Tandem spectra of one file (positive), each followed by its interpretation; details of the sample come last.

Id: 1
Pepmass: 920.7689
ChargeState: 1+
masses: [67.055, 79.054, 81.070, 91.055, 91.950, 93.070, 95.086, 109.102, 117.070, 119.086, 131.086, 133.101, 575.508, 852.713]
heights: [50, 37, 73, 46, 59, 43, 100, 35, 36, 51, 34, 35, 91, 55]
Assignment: The ion is C59H102NO6+. Likely class: Glycerolipids. Retention 1222 s. Energy setting: 27.5.
Fragment ions: m/z 67.055 C5H7+; m/z 79.054 C6H7+; m/z 81.070 C6H9+; m/z 91.055 C7H7+; m/z 93.070 C7H9+; m/z 95.086 C7H11+; m/z 109.102 C8H13+; m/z 117.070 C9H9+; m/z 119.086 C9H11+; m/z 131.086 C10H11+; m/z 133.101 C10H13+; m/z 575.508 C37H67O4+; m/z 852.713 C54H94NO6+ (loss of C5H8)

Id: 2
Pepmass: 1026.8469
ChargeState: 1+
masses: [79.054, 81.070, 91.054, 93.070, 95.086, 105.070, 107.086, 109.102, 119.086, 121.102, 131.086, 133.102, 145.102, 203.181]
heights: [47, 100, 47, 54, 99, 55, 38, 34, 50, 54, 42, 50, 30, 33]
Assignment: Tentative composition C67H112NO6+. Retention 1232 s. Energy setting: 27.5.
Fragment ions: m/z 79.054 C6H7+; m/z 81.070 C6H9+; m/z 91.054 C7H7+; m/z 93.070 C7H9+; m/z 95.086 C7H11+; m/z 105.070 C8H9+; m/z 107.086 C8H11+; m/z 109.102 C8H13+; m/z 119.086 C9H11+; m/z 121.102 C9H13+; m/z 131.086 C10H11+; m/z 133.102 C10H13+; m/z 145.102 C11H13+; m/z 203.181 C15H23+

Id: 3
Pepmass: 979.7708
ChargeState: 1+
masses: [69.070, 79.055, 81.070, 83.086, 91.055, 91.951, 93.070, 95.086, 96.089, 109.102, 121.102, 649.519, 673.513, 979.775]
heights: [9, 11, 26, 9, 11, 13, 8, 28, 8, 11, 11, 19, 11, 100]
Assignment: Tentative composition C63H104NaO6+. Retention 1237 s. Energy setting: 27.5.
Fragment ions: m/z 69.070 C5H9+; m/z 79.055 C6H7+; m/z 81.070 C6H9+; m/z 83.086 C6H11+; m/z 91.055 C7H7+; m/z 93.070 C7H9+; m/z 95.086 C7H11+; m/z 109.102 C8H13+; m/z 121.102 C9H13+; m/z 673.513 C43H70NaO4+; m/z 979.775 C63H104NaO6+ (precursor)

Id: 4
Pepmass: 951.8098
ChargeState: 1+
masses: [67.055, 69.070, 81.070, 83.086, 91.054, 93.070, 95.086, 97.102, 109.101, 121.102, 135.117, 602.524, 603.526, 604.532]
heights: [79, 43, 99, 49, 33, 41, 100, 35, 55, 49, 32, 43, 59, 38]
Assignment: The ion is C60H107N2O6+. This ion alone may not settle the call. Retention 1224 s. Energy setting: 27.5.
Fragment ions: m/z 67.055 C5H7+; m/z 69.070 C5H9+; m/z 81.070 C6H9+; m/z 83.086 C6H11+; m/z 91.054 C7H7+; m/z 93.070 C7H9+; m/z 95.086 C7H11+; m/z 97.102 C7H13+; m/z 109.101 C8H13+; m/z 121.102 C9H13+; m/z 135.117 C10H15+; m/z 603.526 C41H67N2O+; m/z 604.532 C38H70NO4+

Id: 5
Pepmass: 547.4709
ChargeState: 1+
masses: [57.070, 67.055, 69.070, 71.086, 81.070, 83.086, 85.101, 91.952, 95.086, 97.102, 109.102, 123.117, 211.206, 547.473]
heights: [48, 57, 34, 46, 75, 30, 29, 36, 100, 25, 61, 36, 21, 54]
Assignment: The ion is C35H63O4+. Likely class: Glycerolipids. Retention 1218 s. Energy setting: 27.5.
Fragment ions: m/z 57.070 C4H9+; m/z 67.055 C5H7+; m/z 69.070 C5H9+; m/z 71.086 C5H11+; m/z 81.070 C6H9+; m/z 83.086 C6H11+; m/z 85.101 C6H13+; m/z 95.086 C7H11+; m/z 97.102 C7H13+; m/z 109.102 C8H13+; m/z 123.117 C9H15+; m/z 211.206 C14H27O+; m/z 547.473 C35H63O4+ (precursor)

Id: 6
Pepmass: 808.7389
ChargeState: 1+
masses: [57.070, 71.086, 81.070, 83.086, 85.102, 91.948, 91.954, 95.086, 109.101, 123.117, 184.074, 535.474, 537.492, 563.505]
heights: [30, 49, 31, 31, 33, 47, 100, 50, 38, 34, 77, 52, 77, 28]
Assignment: triacylglycerol; TG 47:1; C50H94O6; [M+NH4]+. Only the total of carbons and double bonds is known. Retention 1238 s. Energy setting: 27.5.
Fragment ions: m/z 57.070 C4H9+; m/z 71.086 C5H11+; m/z 81.070 C6H9+; m/z 83.086 C6H11+; m/z 85.102 C6H13+; m/z 95.086 C7H11+; m/z 109.101 C8H13+; m/z 123.117 C9H15+; m/z 535.474 C34H63O4+; m/z 537.492 C34H65O4+; m/z 563.505 C36H67O4+

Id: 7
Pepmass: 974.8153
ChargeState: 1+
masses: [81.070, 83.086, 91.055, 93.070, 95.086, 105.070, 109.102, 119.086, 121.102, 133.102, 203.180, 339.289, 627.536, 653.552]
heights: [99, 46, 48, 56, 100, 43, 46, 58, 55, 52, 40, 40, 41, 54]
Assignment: Tentative composition C63H108NO6+. Retention 1232 s. Energy setting: 27.5.
Fragment ions: m/z 81.070 C6H9+; m/z 83.086 C6H11+; m/z 91.055 C7H7+; m/z 93.070 C7H9+; m/z 95.086 C7H11+; m/z 105.070 C8H9+; m/z 109.102 C8H13+; m/z 119.086 C9H11+; m/z 121.102 C9H13+; m/z 133.102 C10H13+; m/z 203.180 C15H23+; m/z 339.289 C21H39O3+; m/z 627.536 C41H71O4+; m/z 653.552 C43H73O4+

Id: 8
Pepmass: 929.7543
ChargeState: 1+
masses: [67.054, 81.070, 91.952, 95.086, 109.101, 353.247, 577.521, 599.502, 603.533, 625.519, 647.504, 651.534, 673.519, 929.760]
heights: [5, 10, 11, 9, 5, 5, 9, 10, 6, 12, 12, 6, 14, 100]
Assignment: Tentative composition C59H102NaO6+. Retention 1246 s. Energy setting: 27.5.
Fragment ions: m/z 67.054 C5H7+; m/z 81.070 C6H9+; m/z 95.086 C7H11+; m/z 109.101 C8H13+; m/z 673.519 C43H70NaO4+; m/z 929.760 C59H102NaO6+ (precursor)

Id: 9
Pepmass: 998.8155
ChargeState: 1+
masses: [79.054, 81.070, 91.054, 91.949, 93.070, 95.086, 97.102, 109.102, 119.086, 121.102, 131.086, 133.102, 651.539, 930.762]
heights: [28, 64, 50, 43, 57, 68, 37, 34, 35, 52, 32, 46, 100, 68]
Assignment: The ion is C65H108NO6+. Likely class: Glycerolipids. Retention 1232 s. Energy setting: 27.5.
Fragment ions: m/z 79.054 C6H7+; m/z 81.070 C6H9+; m/z 91.054 C7H7+; m/z 93.070 C7H9+; m/z 95.086 C7H11+; m/z 97.102 C7H13+; m/z 109.102 C8H13+; m/z 119.086 C9H11+; m/z 121.102 C9H13+; m/z 131.086 C10H11+; m/z 133.102 C10H13+; m/z 651.539 C43H71O4+; m/z 930.762 C60H100NO6+ (loss of C5H8)

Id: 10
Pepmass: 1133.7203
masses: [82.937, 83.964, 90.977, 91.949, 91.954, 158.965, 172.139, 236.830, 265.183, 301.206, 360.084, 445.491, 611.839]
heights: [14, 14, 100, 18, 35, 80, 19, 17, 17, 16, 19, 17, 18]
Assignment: Unassigned. Retention 1241 s. Energy setting: 27.5.

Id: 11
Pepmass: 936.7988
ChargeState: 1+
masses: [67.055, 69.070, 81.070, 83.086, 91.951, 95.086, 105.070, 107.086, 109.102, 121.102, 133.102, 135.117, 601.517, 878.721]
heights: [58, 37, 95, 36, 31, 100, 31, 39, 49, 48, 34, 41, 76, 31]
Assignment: The ion is C60H106NO6+. Likely class: Glycerolipids. Retention 1222 s. Energy setting: 27.5.
Fragment ions: m/z 67.055 C5H7+; m/z 69.070 C5H9+; m/z 81.070 C6H9+; m/z 83.086 C6H11+; m/z 95.086 C7H11+; m/z 105.070 C8H9+; m/z 107.086 C8H11+; m/z 109.102 C8H13+; m/z 121.102 C9H13+; m/z 133.102 C10H13+; m/z 135.117 C10H15+; m/z 601.517 C39H69O4+; m/z 878.721 C56H96NO6+ (loss of C4H10)

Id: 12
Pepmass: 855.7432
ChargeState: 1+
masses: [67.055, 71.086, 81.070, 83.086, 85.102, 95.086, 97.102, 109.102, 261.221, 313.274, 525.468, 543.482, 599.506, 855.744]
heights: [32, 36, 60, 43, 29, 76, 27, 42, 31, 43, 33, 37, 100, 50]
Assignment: Ion C55H99O6+, likely [M+H]+ of C55H98O6; structure open. Likely class: Glycerolipids. Retention 1227 s. Energy setting: 27.5.
Fragment ions: m/z 67.055 C5H7+; m/z 71.086 C5H11+; m/z 81.070 C6H9+; m/z 83.086 C6H11+; m/z 85.102 C6H13+; m/z 95.086 C7H11+; m/z 97.102 C7H13+; m/z 109.102 C8H13+; m/z 261.221 C18H29O+; m/z 313.274 C19H37O3+; m/z 525.468 C36H61O2+; m/z 543.482 C36H63O3+; m/z 599.506 C39H67O4+; m/z 855.744 C55H99O6+ (precursor)

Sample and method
Sample origin: Mus musculus
Mass spectrometer: Thermo Q Exactive Orbitrap
Material: blood plasma
Medium: high-fat diet
Treatment: vehicle
Sample: sample source: Plasma; chromatography: Reversed phase; Thermo Acclaim C30 (150 x 2.1mm,3um); diet: HFD
Title: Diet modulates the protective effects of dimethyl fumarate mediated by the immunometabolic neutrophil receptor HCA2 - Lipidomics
